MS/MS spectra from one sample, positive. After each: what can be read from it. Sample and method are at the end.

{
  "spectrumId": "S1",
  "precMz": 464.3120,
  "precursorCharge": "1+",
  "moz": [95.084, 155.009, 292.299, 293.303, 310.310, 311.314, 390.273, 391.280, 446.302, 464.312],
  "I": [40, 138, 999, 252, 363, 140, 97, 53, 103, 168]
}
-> Tentative: LPE O-18:2 (C23H46NO6P, [M+H]+). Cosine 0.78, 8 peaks. It comes off at 542 s.
Assigned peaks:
- 155.009: C3H8O5P+
- 292.299: C20H38N+
- 310.310: C20H40NO+
- 390.273: C20H41NO4P+ (loss of C3H6O2)
- 446.302: C23H45NO5P+ (loss of H2O)
- 464.312: precursor

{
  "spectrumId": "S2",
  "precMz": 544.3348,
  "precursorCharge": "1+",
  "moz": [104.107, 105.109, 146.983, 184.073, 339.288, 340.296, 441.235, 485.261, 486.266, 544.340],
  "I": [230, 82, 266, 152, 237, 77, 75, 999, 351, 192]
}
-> Ion C26H52NNaO7P+, likely [M+Na]+ of C26H52NO7P; structure open. Class: Glycerophospholipids. (p = 0.95). It comes off at 532 s.
Assigned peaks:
- 104.107: C5H14NO+
- 146.983: C4H4O4P+
- 441.235: C21H39NaO6P+
- 485.261: C23H43NaO7P+ (loss of C3H9N)
- 544.340: precursor

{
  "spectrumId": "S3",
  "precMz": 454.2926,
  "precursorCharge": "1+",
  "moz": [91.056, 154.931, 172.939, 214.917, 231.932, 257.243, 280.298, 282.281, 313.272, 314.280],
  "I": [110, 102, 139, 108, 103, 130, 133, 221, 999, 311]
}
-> lysophosphatidylethanolamine; LPE 16:0; C21H44NO7P; [M+H]+. It comes off at 547 s.
Assigned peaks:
- 280.298: C19H38N+
- 313.272: C19H37O3+

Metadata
Sample origin: Homo sapiens
Mass spectrometer: maXis
Study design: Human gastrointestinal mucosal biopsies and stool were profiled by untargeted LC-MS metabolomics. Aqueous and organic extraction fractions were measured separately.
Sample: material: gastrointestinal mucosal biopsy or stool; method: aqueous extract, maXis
Data set: Human dataset
Keywords: Human, Gastrointestinal tract
